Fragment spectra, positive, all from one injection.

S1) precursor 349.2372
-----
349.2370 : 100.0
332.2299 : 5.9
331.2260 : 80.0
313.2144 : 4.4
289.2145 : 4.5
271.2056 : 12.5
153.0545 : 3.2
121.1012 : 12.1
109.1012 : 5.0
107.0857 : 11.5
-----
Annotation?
Main product ions: 331.2260 C21H31O3+, 271.2056 C19H27O+, 121.1012 C9H13+, 107.0857 C8H11+. C21H33O4+; most likely C21H32O4 as [M+H]+. No structure assigned. Elutes at 311 s.
Possible structures for C21H32O4 [M+H]+ (probability): Alfadolone, CC12CC(=O)C3C(CCC4CC(O)CCC43C)C1CCC2C(=O)CO, p=41%; CC(=O)C1(O)CCC2C3CCC4CC(O)CCC4(C)C3C(=O)CC21C, p=6%; other, p=53%

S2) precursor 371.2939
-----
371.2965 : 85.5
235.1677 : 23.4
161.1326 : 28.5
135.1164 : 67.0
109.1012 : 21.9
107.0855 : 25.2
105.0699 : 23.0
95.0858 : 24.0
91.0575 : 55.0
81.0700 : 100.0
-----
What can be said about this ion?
Main product ions: 161.1326 C12H17+, 135.1164 C10H15+, 107.0855 C8H11+, 81.0700 C6H9+. Ion formula C25H39O2+; adduct and structure open. Elutes at 404 s.

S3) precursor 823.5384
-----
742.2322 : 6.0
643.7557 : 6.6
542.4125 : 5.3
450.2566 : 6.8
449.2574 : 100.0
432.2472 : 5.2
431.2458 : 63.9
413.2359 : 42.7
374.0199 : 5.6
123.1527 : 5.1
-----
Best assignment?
No confident match or formula. Elutes at 346 s.

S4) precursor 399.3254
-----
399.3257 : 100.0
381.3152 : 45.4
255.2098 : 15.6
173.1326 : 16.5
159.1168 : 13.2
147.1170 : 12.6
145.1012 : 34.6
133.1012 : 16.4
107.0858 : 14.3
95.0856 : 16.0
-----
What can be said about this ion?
Fragments: 381.3152 C27H41O+, 173.1326 C13H17+, 145.1012 C11H13+, 133.1012 C10H13+. Ion formula C27H43O2+; adduct and structure open. Class: Steroids and steroid derivatives. Elutes at 302 s.

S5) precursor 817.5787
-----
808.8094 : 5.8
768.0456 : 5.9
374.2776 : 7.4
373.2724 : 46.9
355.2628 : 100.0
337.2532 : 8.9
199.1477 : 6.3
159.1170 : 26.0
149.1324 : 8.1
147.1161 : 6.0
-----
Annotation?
Fragments: 373.2724 C24H37O3+, 355.2628 C24H35O2+, 337.2532 C24H33O+, 159.1170 C12H15+. Best ion formula, uncertain: C48H81O10+. Class: Steroids and steroid derivatives. Elutes at 272 s.
Possible structures for C24H40O5 [2M+H]+ (probability): Muricholic acid, CC(CCC(=O)O)C1CCC2C3C(O)C(O)C4CC(O)CCC4(C)C3CCC12C, p=30%; 3beta,5alpha,6beta-Trihydroxycholan-24-oic Acid, CC(CCC(=O)O)C1CCC2C3CC(O)C4(O)CC(O)CCC4(C)C3CCC12C, p=5%; CC(CCC(=O)O)C1CCC2C3C(CCC12C)C1(C)CCC(O)CC1CC3(O)O, p=4%; other, p=61%

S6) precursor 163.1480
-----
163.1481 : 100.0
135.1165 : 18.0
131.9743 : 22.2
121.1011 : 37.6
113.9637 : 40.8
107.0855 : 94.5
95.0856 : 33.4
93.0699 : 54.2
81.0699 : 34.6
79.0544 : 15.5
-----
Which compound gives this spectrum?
Main product ions: 135.1165 C10H15+, 121.1011 C9H13+, 107.0855 C8H11+, 95.0856 C7H11+, 93.0699 C7H9+, 81.0699 C6H9+. Ion formula C12H19+; adduct and structure open. Elutes at 293 s.

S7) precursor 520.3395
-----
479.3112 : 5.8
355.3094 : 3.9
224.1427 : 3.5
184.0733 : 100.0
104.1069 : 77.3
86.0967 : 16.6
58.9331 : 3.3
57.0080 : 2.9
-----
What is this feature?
Assigned ions: 184.0733 C5H15NO4P+, 104.1069 C5H14NO+, 86.0967 C5H12N+. Level 3: LPC 18:2 | C26H50NO7P | [M+H]+. Double-bond position and branching are not determined. Elutes at 362 s.

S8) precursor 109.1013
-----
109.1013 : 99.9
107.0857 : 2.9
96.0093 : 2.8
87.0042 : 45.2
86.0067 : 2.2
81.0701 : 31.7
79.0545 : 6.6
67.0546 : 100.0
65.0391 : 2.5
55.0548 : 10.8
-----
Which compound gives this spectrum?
Main product ions: 81.0701 C6H9+, 79.0545 C6H7+, 67.0546 C5H7+, 55.0548 C4H7+. Ion formula C8H13+; adduct and structure open. Elutes at 247 s.

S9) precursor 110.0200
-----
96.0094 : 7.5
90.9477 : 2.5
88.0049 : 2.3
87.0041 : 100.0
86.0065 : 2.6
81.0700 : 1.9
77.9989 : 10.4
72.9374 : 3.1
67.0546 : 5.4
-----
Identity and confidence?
Unknown. Elutes at 358 s.

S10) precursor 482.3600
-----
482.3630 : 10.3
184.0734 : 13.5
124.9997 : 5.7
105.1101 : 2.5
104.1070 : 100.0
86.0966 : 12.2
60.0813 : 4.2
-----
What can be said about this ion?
Main product ions: 184.0734 C5H15NO4P+, 124.9997 C2H6O4P+, 104.1070 C5H14NO+, 86.0966 C5H12N+. C24H52NO6P, seen as [M+H]+: LPC O-16:0. The spectrum gives chain length, not branching or attachment site. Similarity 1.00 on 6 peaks. Elutes at 385 s.

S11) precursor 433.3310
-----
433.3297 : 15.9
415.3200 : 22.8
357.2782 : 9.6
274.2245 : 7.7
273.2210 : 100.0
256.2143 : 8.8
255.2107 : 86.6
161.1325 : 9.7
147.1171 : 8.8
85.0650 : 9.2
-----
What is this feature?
Peaks explained: 415.3200 C27H43O3+, 273.2210 C19H29O+, 255.2107 C19H27+. Ion formula C27H45O4+; adduct and structure open. Elutes at 410 s.

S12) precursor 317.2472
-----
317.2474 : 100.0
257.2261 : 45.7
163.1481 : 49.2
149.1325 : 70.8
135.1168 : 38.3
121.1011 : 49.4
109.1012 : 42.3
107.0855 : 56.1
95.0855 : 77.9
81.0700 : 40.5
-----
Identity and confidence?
Assigned ions: 149.1325 C11H17+, 107.0855 C8H11+, 95.0855 C7H11+. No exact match. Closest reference: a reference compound, CC(CC(=O)O)C1CCC2C3CC(O)C4CC(O)CCC4(C)C3CCC12C ([M+H-2H2O]+ 343.2632), shifted by -26.0157 (-C2H2). Ion formula C21H33O2+. The link is tentative. Elutes at 292 s.

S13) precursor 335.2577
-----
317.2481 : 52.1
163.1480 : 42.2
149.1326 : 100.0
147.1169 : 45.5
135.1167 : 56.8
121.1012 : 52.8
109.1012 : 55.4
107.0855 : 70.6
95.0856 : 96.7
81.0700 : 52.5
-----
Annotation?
Fragments: 149.1326 C11H17+, 95.0856 C7H11+. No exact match. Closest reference: a known compound, CC(CC(=O)O)C1CCC2C3CC(O)C4CC(O)CCC4(C)C3CCC12C ([M+H-H2O]+ 361.2737), shifted by -26.0157 (-C2H2). That gives C21H35O3+. The formula is firmer than the structure. Elutes at 293 s.

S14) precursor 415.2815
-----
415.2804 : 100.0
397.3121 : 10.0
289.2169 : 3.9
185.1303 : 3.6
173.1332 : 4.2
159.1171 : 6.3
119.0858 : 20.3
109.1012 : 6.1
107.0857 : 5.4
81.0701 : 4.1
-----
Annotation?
Main product ions: 173.1332 C13H17+, 159.1171 C12H15+, 119.0858 C9H11+, 109.1012 C8H13+, 107.0857 C8H11+, 81.0701 C6H9+. Ion formula C24H40NaO4+; adduct and structure open. Elutes at 318 s.

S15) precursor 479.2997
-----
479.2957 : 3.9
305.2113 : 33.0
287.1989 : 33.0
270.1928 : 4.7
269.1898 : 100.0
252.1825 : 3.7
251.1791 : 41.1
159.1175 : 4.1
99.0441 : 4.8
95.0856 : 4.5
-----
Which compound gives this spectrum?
Peaks explained: 305.2113 C19H29O3+, 269.1898 C19H25O+, 251.1791 C19H23+, 159.1175 C12H15+, 99.0441 C5H7O2+, 95.0856 C7H11+. C27H43O7+; most likely C27H42O7 as [M+H]+. No structure assigned. Elutes at 289 s.

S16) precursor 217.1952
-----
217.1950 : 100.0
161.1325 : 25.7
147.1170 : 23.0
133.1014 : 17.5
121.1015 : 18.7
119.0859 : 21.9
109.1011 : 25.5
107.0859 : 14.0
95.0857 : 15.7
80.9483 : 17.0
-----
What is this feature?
Peaks explained: 161.1325 C12H17+, 109.1011 C8H13+. Ion formula C16H25+; adduct and structure open. Elutes at 424 s.

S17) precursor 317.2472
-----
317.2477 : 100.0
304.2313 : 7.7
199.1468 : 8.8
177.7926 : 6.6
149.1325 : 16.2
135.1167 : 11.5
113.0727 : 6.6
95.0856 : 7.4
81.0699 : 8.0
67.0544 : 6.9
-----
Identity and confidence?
Assigned ions: 149.1325 C11H17+, 135.1167 C10H15+, 81.0699 C6H9+. Ion formula C21H33O2+; adduct and structure open. Elutes at 266 s.
Possible structures for C21H32O2 [M+H]+ (probability): CC(=O)C(=O)C12CCCC1C1CCC3CCCCC3(C)C1CC2, p=22%; 3-Ethynyl-5alpha-androstane-3beta,17beta-diol, C#CC1(O)CCC2(C)C(CCC3C4CCC(O)C4(C)CCC32)C1, p=9%; CC(=O)OC1=CCCC2(C)C1CCC1C3CCCC3(C)CCC12, p=9%; CC12CCCCC1CCC1C2CCC2(C)C(C(=O)C=O)CCC12, p=7%; other, p=53%

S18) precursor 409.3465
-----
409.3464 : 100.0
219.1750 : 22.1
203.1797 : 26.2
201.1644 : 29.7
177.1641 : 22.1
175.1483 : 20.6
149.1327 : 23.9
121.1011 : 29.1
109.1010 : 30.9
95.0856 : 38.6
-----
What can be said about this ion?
Fragments: 203.1797 C15H23+, 201.1644 C15H21+, 149.1327 C11H17+, 121.1011 C9H13+, 109.1010 C8H13+, 95.0856 C7H11+. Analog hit: 3-Hydroxy-11-ursen-28,13-olide | CC1CCC23CCC4(C)C5(C)CCC6C(C)(C)C(O)CCC6(C)C5C=CC4(OC2=O)C3C1C | [M+H-H2O]+ | delta -27.9949 | -CO. That gives C29H45O+. The formula is firmer than the structure. Elutes at 418 s.

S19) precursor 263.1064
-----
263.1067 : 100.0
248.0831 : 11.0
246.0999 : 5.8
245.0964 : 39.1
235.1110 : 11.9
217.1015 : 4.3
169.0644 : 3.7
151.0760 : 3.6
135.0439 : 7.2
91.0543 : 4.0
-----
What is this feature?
Main product ions: 245.0964 C18H13O+, 235.1110 C17H15O+, 217.1015 C17H13+, 169.0644 C12H9O+, 135.0439 C8H7O2+, 91.0543 C7H7+. Ion formula C18H15O2+; adduct and structure open. Elutes at 255 s.

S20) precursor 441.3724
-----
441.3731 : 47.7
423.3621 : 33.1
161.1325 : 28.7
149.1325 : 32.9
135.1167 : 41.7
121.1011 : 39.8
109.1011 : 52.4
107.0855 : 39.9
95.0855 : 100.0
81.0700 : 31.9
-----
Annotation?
C30H49O2+; most likely C30H48O2 as [M+H]+. No structure assigned. Elutes at 425 s.
Possible structures (probability): Soyaspongenol C, CC1(C)C=CC2(C)CCC3(C)C(=CCC4C5(C)CCC(O)C(C)(CO)C5CCC43C)C2C1 as [M+H]+, p=29%; soyasapogenol B, CC1(C)CC(O)C2(C)CCC3(C)C(=CCC4C5(C)CCC(O)C(C)(CO)C5CCC43C)C2C1 as [M+H-H2O]+, p=8%; CC1C(=O)CCC2C1(C)CCC1C2(C)CCC2(C)C3CC(C)(CO)CCC3(CO)CCC12C as [M+H-H2O]+, p=3%; other, p=60%

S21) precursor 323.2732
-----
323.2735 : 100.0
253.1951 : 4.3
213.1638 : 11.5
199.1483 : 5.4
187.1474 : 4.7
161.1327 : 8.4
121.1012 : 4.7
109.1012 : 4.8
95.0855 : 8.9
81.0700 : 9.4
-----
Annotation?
Ion formula C24H35+; adduct and structure open. Elutes at 395 s.

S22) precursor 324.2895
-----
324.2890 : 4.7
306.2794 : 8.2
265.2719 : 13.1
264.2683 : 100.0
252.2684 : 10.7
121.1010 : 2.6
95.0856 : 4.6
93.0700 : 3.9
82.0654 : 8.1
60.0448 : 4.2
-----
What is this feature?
Fragments: 264.2683 C18H34N+, 252.2684 C17H34N+. C20H39NO3, seen as [M+H-H2O]+: Cer 18:1;O2/2:0. Elutes at 409 s.

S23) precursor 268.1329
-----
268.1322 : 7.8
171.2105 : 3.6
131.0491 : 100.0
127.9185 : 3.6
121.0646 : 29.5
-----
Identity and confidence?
Main product ions: 131.0491 C9H7O+, 121.0646 C8H9O+. Ion formula C17H18NO2+; adduct and structure open. Class: Cinnamic acids and derivatives. Elutes at 260 s.

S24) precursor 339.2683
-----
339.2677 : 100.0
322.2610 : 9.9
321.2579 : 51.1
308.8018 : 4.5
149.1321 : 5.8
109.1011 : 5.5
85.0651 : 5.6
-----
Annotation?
Fragment formulas: 321.2579 C24H33+, 149.1321 C11H17+. Best ion formula, uncertain: C24H35O+. Elutes at 420 s.

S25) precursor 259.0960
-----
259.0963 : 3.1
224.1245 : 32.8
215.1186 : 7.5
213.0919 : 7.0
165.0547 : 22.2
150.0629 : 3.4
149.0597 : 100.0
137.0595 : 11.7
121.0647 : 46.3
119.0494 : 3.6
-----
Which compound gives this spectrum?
Fragment formulas: 165.0547 C9H9O3+, 149.0597 C9H9O2+, 137.0595 C8H9O2+, 121.0647 C8H9O+. Best structure, with high confidence: O-Desmethylangolensin, CC(C(=O)c1ccc(O)cc1O)c1ccc(O)cc1 (C15H14O4, [M+H]+). Elutes at 266 s.
Possible structures for C15H14O4 [M+H]+ (probability): O-Desmethylangolensin, CC(C(=O)c1ccc(O)cc1O)c1ccc(O)cc1, p=95%; other, p=5%

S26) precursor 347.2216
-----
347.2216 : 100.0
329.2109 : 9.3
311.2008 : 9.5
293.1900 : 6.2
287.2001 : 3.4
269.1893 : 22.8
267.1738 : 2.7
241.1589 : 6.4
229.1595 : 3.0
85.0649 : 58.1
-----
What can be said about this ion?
Assigned ions: 329.2109 C21H29O3+, 311.2008 C21H27O2+, 269.1893 C19H25O+, 85.0649 C5H9O+. C21H31O4+; most likely C21H30O4 as [M+H]+. No structure assigned. Class: Steroids and steroid derivatives. Elutes at 262 s.
Possible structures for C21H30O4 [M+H]+ (probability): CC(=O)C1CCC2C3=CC(=O)C4CC(O)CCC4(C)C3C(O)CC12C, p=11%; CC(=O)C1CCC2C3=CC(=O)C4CC(O)C(O)CC4(C)C3CCC12C, p=6%; CC(=O)C1CCC2C3C(=O)C=C4CC(O)CCC4(C)C3C(O)CC12C, p=5%; CC(=O)C1CCC2C3CC(O)C4=CC(=O)CC(O)C4(C)C3CCC12C, p=4%; other, p=74%

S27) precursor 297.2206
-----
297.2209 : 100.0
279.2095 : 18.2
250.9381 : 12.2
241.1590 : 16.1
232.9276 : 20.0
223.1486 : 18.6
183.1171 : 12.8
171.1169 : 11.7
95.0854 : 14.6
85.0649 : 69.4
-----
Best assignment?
Assigned ions: 223.1486 C17H19+, 85.0649 C5H9O+. Ion formula C21H29O+; adduct and structure open. Elutes at 304 s.

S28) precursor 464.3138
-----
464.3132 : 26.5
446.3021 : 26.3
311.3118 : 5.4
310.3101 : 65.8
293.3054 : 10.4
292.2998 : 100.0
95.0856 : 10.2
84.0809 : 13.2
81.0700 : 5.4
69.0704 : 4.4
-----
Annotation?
Main product ions: 446.3021 C23H45NO5P+, 310.3101 C20H40NO+, 292.2998 C20H38N+, 84.0809 C5H10N+. C23H47NO6P+; most likely C23H46NO6P as [M+H]+. No structure assigned. Elutes at 393 s.
Possible structures for C23H46NO6P [M+H]+ (probability): CCCCCC=CCC=CCCCCCCCCNCCOP(=O)(O)OCC(O)CO (in silico), p=13%; other, p=87%

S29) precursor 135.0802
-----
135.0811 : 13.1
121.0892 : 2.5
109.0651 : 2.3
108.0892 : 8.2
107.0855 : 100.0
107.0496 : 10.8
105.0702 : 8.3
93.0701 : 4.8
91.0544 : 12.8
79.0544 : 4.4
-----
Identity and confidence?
Main product ions: 107.0855 C8H11+, 107.0496 C7H7O+, 105.0702 C8H9+, 93.0701 C7H9+, 91.0544 C7H7+, 79.0544 C6H7+. Ion formula C9H11O+; adduct and structure open. Elutes at 334 s.

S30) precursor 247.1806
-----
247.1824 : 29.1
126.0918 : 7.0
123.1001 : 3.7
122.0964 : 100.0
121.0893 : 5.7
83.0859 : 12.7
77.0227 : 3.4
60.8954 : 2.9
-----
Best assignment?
Ion formula C15H23N2O+; adduct and structure open. Elutes at 246 s.

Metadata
Organism or sample type: Rattus norvegicus
Instrument: Q Exactive
Preparation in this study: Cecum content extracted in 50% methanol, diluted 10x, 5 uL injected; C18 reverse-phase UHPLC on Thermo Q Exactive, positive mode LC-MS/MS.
Material: cecum
Setting: site MI
Extract: 50% MeOH
Method: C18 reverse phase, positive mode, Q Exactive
Study: CMI - SEED - Cecum Metabolomics
Keywords: rat, cecum, SEED, CMI
Accession: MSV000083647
